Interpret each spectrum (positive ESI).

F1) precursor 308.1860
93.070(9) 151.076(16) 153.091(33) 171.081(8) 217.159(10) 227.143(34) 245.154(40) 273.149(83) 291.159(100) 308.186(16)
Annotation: Likely formula C17H22O4 ([M+NH4]+, ion C17H26NO4+). Retention time: 7.7 min.
Peaks: 93.070 C7H9+; 151.076 C9H11O2+ loss of C8H15NO2; 153.091 C9H13O2+ loss of C8H13NO2; 217.159 C15H21O+ loss of C2H5NO3; 227.143 C16H19O+ loss of CH7NO3; 245.154 C16H21O2+ loss of CH5NO2; 273.149 C17H21O3+ loss of H2O + NH3; 291.159 C17H23O4+ loss of NH3; 308.186 C17H26NO4+ (precursor)

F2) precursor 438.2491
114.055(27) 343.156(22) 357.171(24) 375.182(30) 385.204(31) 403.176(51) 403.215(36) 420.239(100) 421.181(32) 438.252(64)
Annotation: Ion formula C23H36NO7+; adduct and structure open. Retention time: 7.7 min.
Peaks: 357.171 C21H25O5+ loss of C2H11NO2; 375.182 C21H27O6+ loss of C2H9NO; 420.239 C23H34NO6+ loss of H2O; 438.252 C23H36NO7+ (precursor)

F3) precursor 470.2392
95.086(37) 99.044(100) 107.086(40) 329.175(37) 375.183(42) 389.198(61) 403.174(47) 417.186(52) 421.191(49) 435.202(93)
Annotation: Likely formula C23H32O9 ([M+NH4]+, ion C23H36NO9+). Retention time: 7.6 min.
Peaks: 95.086 C7H11+; 99.044 C5H7O2+; 107.086 C8H11+; 329.175 C20H25O4+ loss of C3H11NO5; 435.202 C23H31O8+ loss of H2O + NH3

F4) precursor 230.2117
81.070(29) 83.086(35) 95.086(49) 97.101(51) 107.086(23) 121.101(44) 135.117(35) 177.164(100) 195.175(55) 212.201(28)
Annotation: Ion formula C13H28NO2+; adduct and structure open. Likely class: Fatty Acyls. Retention time: 7.6 min.
Peaks: 81.070 C6H9+ loss of C7H19NO2; 83.086 C6H11+ loss of C7H17NO2; 95.086 C7H11+ loss of C6H17NO2; 97.101 C7H13+ loss of C6H15NO2; 107.086 C8H11+ loss of C5H17NO2; 121.101 C9H13+ loss of C4H15NO2; 135.117 C10H15+ loss of C3H13NO2; 177.164 C13H21+ loss of 2 H2O + NH3; 195.175 C13H23O+ loss of H2O + NH3; 212.201 C13H26NO+ loss of H2O

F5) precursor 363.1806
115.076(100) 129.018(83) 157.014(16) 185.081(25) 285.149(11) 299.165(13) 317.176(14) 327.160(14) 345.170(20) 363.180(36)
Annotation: Ion formula C20H27O6+; adduct and structure open. Retention time: 7.7 min.
Peaks: 115.076 C6H11O2+; 129.018 C5H5O4+; 157.014 C6H5O5+; 185.081 C9H13O4+ loss of C11H14O2; 285.149 C18H21O3+ loss of C2H6O3; 299.165 C19H23O3+ loss of CH2O2 + H2O; 317.176 C19H25O4+ loss of CH2O2; 327.160 C20H23O4+ loss of 2 H2O; 345.170 C20H25O5+ loss of H2O; 363.180 C20H27O6+ (precursor)

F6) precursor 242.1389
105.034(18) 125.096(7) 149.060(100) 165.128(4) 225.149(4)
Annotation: Ion formula C12H20NO4+; adduct and structure open. Likely class: Benzene and substituted derivatives. Retention time: 7.7 min.
Peaks: 105.034 C7H5O+ loss of C5H15NO3; 125.096 C8H13O+ loss of C4H7NO3; 149.060 C9H9O2+ loss of C3H11NO2

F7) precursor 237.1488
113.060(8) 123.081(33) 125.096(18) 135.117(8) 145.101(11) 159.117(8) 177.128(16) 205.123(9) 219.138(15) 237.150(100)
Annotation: Likely formula C14H20O3 ([M+H]+, ion C14H21O3+). Retention time: 7.7 min.
Peaks: 113.060 C6H9O2+ loss of C8H12O; 123.081 C8H11O+ loss of C6H10O2; 125.096 C8H13O+ loss of C6H8O2; 135.117 C10H15+ loss of C4H6O3; 145.101 C11H13+ loss of C3H8O3; 159.117 C12H15+ loss of C2H6O3; 177.128 C12H17O+ loss of C2H4O2; 205.123 C13H17O2+ loss of CH4O; 219.138 C14H19O2+ loss of H2O; 237.150 C14H21O3+ (precursor)

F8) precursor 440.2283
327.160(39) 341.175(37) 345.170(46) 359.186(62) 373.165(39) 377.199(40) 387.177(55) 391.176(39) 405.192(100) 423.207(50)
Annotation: Likely formula C22H30O8 ([M+NH4]+, ion C22H34NO8+). Retention time: 7.6 min.
Peaks: 327.160 C20H23O4+ loss of C2H11NO4; 341.175 C21H25O4+ loss of CH9NO4; 345.170 C20H25O5+ loss of C2H9NO3; 359.186 C21H27O5+ loss of CH7NO3; 373.165 C21H25O6+ loss of CH9NO2; 391.176 C21H27O7+ loss of CH7NO; 405.192 C22H29O7+ loss of H2O + NH3

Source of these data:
Source given for the study: environmental samples
Instrument: Q Exactive
Study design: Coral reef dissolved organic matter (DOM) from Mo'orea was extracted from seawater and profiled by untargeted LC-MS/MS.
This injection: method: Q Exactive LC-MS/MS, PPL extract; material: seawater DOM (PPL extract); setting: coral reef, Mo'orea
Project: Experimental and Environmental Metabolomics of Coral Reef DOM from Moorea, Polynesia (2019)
